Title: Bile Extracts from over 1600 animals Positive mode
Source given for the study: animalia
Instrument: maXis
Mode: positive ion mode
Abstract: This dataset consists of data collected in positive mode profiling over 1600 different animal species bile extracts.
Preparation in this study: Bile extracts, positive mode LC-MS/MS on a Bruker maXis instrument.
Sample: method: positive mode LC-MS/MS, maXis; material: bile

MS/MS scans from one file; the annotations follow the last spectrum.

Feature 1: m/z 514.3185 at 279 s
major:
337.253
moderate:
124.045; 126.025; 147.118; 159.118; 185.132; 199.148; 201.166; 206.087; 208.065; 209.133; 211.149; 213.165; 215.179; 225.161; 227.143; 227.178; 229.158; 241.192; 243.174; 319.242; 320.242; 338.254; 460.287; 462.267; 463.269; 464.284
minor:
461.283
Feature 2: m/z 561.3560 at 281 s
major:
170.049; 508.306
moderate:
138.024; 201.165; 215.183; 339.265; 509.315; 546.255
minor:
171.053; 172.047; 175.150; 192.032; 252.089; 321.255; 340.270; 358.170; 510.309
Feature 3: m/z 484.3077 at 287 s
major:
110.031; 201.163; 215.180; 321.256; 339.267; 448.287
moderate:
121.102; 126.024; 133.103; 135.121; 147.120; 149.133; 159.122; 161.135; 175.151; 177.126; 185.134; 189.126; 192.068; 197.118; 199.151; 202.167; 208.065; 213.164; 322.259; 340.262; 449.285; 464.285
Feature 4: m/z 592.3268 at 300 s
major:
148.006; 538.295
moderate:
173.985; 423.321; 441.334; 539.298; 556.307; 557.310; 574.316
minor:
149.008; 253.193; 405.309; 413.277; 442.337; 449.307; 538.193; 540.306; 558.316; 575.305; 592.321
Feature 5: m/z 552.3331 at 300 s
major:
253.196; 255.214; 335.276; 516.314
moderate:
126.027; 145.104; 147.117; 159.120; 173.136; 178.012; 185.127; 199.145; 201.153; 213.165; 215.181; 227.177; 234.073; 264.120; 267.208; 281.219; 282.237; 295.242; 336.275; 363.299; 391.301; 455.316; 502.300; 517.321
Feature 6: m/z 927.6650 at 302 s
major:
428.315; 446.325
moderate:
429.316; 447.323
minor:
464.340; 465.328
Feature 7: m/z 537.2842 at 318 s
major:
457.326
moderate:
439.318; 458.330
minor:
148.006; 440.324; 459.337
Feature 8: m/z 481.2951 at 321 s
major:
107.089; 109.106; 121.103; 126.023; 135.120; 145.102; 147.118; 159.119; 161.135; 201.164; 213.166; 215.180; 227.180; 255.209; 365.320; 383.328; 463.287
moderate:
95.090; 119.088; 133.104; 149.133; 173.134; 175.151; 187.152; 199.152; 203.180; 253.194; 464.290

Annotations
1 (514.3185): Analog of Cys-CA (CC(CCC(=O)NC(CS)C(=O)O)C1CCC2C3C(O)CC4CC(O)CCC4(C)C3CC(O)C12C); mass difference +2.0157, +H2. Likely C27H47NO6S, observed as [M+H]+. Suggests two more hydrogens (a reduced form). Treat the relationship as a lead only.
Peak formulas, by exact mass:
185.132 C14H17+
199.148 C15H19+
201.166 C12H25S+
209.133 C16H17+
211.149 C16H19+
213.165 C16H21+
215.179 C16H23+
227.143 C16H19O+
227.178 C17H23+
229.158 C16H21O+
243.174 C17H23O+
319.242 C24H31+
337.253 C24H33O+
460.287 C27H42NO3S+
2 (561.3560): Ion formula probably C28H53N2O7S+.
Peak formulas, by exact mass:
170.049 C4H12NO4S+
175.150 C10H23S+
192.032 C6H10NO4S+
201.165 C15H21+
215.183 C13H27S+
252.089 C9H18NO5S+
339.265 C19H35N2O3+
358.170 C17H28NO5S+
508.306 C28H46NO5S+
3 (484.3077): Level 3: related to the [M+H]+ ion of Taurochenodeoxycholic acid, CC(CCC(=O)NCCS(=O)(=O)O)C1CCC2C3C(O)CC4CC(O)CCC4(C)C3CCC12C, with -O (-15.9949 Da). So [M+H]+ of C26H45NO5S. Reads as one oxygen fewer (a deoxy form). The link is tentative.
Peak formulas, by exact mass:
121.102 C9H13+
133.103 C7H17S+
147.120 C8H19S+
149.133 C11H17+
161.135 C9H21S+
175.151 C10H23S+
177.126 C12H17O+
185.134 C11H21S+
189.126 C13H17O+
192.068 C7H14NO3S+
199.151 C12H23S+
201.163 C15H21+
208.065 C7H14NO4S+
213.164 C16H21+
215.180 C16H23+
321.256 C24H33+
339.267 C24H35O+
448.287 C26H42NO3S+
4 (592.3268): Ion formula probably C30H51NNaO7S+.
Peak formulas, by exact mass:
148.006 C4H6NO3S+
173.985 C5H4NO4S+
423.321 C27H44NaO2+
574.316 C30H49NNaO6S+
575.305 C30H48NaO7S+
592.321 C30H51NNaO7S+ (precursor)
5 (552.3331): The ion is C30H50NO6S+.
Peak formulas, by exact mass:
145.104 C8H17S+
147.117 C11H15+
159.120 C9H19S+
173.136 C10H21S+
213.165 C16H21+
215.181 C16H23+
253.196 C19H25+
255.214 C16H31S+
295.242 C22H31+
336.275 C17H38NO5+
502.300 C29H44NO4S+
516.314 C30H46NO4S+
6 (927.6650): The ion is C54H91N2O10+.
Peak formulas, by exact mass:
428.315 C27H42NO3+
446.325 C27H44NO4+
7 (537.2842): Likely formula C27H46O7S ([M+Na]+, ion C27H46NaO7S+). Class: Steroids and steroid derivatives.
Peak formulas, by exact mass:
439.318 C27H44NaO3+
457.326 C27H46NaO4+
8 (481.2951): The ion is C27H45O5S+.
Peak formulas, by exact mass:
119.088 C6H15S+
133.104 C7H17S+
145.102 C11H13+
149.133 C11H17+
159.119 C9H19S+
161.135 C9H21S+
175.151 C10H23S+
187.152 C11H23S+
199.152 C12H23S+
201.164 C15H21+
203.180 C15H23+
213.166 C13H25S+
215.180 C16H23+
227.180 C17H23+
253.194 C19H25+
255.209 C19H27+
383.328 C27H43O+
463.287 C27H43O4S+
